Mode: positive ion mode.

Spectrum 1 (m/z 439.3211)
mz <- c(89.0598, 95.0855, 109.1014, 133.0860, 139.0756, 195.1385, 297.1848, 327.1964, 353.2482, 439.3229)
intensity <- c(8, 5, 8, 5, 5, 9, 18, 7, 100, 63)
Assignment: Ion formula C29H43O3+; adduct and structure open. Estimated probability 0.97. Retention time: 670 s.

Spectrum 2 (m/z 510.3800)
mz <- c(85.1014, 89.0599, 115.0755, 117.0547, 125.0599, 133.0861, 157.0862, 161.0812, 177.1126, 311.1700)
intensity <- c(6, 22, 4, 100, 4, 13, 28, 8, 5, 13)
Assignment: Ion formula C29H52NO6+; adduct and structure open. This ion alone may not settle the call. Estimated probability 0.94. Retention time: 674 s.

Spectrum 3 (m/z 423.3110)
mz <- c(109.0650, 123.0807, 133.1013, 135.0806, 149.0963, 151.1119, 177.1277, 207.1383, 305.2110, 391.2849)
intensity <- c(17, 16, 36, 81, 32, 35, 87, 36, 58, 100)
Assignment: Ion formula C25H43O5+; adduct and structure open. Estimated probability 0.97. Retention time: 670 s.

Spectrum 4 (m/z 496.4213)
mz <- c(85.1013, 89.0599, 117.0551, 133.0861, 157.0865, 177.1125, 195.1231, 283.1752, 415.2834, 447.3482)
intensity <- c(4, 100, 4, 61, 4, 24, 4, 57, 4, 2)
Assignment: Ion C26H58NO7+, likely [M+NH4]+ of C26H54O7; structure open. Class: Organooxygen compounds. Estimated probability 0.91. Retention time: 675 s.
Structure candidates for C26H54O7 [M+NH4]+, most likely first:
3,6,9,12,15,18-Hexaoxadotriacontan-1-ol, CCCCCCCCCCCCCCOCCOCCOCCOCCOCCOCCO (0.30)
CCCCCCCCCCCCC(C)OCCOCCOCCOCCOCCOCCO (in silico) (0.07)
something else (0.63)

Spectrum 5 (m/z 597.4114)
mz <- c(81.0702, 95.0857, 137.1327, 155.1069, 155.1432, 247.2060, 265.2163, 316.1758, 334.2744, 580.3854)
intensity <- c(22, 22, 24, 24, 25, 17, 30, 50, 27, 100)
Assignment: Ion C32H57N2O8+, likely [M+NH4]+ of C32H53NO8; structure open. Estimated probability 0.90. Retention time: 680 s.

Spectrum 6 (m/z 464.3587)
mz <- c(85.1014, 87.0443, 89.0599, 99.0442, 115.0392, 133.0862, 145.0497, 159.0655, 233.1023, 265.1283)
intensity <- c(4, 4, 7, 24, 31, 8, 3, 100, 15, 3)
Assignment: Ion C24H50NO7+, likely [M+NH4]+ of C24H46O7; structure open. Estimated probability 0.77. Retention time: 682 s.

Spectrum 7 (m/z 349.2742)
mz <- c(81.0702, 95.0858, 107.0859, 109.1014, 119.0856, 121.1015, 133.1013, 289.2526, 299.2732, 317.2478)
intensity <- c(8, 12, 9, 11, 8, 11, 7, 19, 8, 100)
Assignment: Ion formula C22H37O3+; adduct and structure open. Estimated probability 1.00. Retention time: 671 s.

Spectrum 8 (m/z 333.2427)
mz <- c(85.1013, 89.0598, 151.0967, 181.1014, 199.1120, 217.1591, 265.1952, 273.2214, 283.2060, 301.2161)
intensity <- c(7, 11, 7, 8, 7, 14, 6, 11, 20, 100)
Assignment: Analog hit: Prostaglandin A1 | CCCCCC(O)C=CC1C=CC(=O)C1CCCCCCC(=O)O | [M+H-H2O]+ | delta +14.0157 | +CH2. That gives C21H33O3+. Most simply one more CH2 (methylated form or homolog), position undetermined. Treat the relationship as a lead only. Retention time: 657 s.

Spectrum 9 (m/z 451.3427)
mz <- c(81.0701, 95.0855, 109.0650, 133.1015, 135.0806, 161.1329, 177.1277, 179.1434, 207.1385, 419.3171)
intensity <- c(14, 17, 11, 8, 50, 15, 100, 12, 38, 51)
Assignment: Ion formula C27H47O5+; adduct and structure open. Estimated probability 0.96. Retention time: 691 s.

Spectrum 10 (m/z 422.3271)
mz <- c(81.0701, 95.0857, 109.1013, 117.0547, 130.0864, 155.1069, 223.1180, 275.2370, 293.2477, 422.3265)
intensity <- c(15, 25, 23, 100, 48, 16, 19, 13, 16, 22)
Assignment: Best ion formula, uncertain: C25H44NO4+. Estimated probability 0.82. Retention time: 673 s.

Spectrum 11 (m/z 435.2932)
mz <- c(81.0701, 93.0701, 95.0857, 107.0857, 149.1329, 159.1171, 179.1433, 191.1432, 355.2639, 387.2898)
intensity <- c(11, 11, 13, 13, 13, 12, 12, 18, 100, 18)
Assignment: Formula only (level 4): ion C26H43O3S+; adduct uncertain. Retention time: 677 s.

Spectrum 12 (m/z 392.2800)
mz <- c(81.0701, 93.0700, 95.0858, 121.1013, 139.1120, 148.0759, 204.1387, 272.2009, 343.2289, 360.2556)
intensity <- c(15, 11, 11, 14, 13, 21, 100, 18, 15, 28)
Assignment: Ion formula C23H38NO4+; adduct and structure open. Estimated probability 0.91. Retention time: 657 s.

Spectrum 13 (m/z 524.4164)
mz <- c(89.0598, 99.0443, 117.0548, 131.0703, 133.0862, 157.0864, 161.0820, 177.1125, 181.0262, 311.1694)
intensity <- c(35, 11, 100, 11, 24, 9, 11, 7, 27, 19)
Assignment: Ion C27H58NO8+, likely [M+NH4]+ of C27H54O8; structure open. Class: Carboxylic acids and derivatives. Estimated probability 0.93. Retention time: 687 s.
Structure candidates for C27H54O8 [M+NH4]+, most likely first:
CCCCCCCCCCCCCCOCCOCCOCCOCCOCCOCC(=O)OC (in silico) (0.21)
something else (0.79)

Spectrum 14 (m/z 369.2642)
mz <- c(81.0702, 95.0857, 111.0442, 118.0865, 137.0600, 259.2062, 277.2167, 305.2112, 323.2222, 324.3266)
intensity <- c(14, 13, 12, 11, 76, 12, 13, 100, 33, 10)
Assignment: Ion C21H37O5+, likely [M+H]+ of C21H36O5; structure open. Estimated probability 0.92. Retention time: 655 s.

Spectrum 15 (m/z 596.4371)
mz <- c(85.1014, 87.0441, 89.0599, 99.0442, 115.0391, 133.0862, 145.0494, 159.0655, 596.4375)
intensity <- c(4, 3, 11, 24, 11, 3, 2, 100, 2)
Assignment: Ion C30H62NO10+, likely [M+NH4]+ of C30H58O10; structure open. Estimated probability 0.98. Retention time: 679 s.
Structure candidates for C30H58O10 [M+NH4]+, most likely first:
CCCCCCCCCCCCCOCCOCCOCCOCCOCCOCCOC(=O)CCC(=O)OC (in silico) (0.17)
something else (0.83)

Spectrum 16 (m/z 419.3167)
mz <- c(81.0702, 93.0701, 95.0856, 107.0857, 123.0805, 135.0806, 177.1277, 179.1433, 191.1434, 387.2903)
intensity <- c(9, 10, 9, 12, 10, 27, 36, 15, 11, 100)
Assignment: Ion formula C26H43O4+; adduct and structure open. Estimated probability 1.00. Retention time: 691 s.

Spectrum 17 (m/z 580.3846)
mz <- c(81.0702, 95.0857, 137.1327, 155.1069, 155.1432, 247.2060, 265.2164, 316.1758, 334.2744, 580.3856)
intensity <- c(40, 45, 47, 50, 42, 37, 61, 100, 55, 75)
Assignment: Ion formula C32H54NO8+; adduct and structure open. Estimated probability 0.99. Retention time: 680 s.

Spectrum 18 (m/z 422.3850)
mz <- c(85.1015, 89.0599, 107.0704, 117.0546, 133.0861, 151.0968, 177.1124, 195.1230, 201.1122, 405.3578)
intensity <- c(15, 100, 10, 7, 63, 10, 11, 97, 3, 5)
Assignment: Ion C23H52NO5+, likely [M+NH4]+ of C23H48O5; structure open. Estimated probability 0.92. Retention time: 691 s.
Structure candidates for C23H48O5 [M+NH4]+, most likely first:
2-[2-[2-(2-pentadecoxyethoxy)ethoxy]ethoxy]ethanol, CCCCCCCCCCCCCCCOCCOCCOCCOCCO (0.48)
something else (0.52)

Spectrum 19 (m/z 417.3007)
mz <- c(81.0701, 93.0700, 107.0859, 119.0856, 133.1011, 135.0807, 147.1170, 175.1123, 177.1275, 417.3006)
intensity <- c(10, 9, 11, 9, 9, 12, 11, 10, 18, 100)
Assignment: Ion formula C26H41O4+; adduct and structure open. Estimated probability 0.99. Retention time: 687 s.

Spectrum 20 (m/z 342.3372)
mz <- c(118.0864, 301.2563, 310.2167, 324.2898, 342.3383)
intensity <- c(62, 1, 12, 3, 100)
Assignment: Ion formula C21H44NO2+; adduct and structure open. Estimated probability 0.97. Retention time: 666 s.
Structure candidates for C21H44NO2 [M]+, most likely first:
(2-hexadecoxy-2-oxoethyl)-trimethylazanium, CCCCCCCCCCCCCCCCOC(=O)C[N+](C)(C)C (0.21)
hexadecyl-(2-methoxy-2-oxoethyl)-dimethylazanium, CCCCCCCCCCCCCCCC[N+](C)(C)CC(=O)OC (0.04)
something else (0.75)

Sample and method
Source given for the study: environmental samples
Mass spectrometer: Q Exactive
Study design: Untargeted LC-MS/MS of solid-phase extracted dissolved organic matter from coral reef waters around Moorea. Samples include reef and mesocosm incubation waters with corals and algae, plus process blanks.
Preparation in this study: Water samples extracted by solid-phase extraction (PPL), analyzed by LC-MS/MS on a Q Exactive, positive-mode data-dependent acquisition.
Setting: coral reef, Moorea
Extract: solid-phase extraction (PPL)
Material: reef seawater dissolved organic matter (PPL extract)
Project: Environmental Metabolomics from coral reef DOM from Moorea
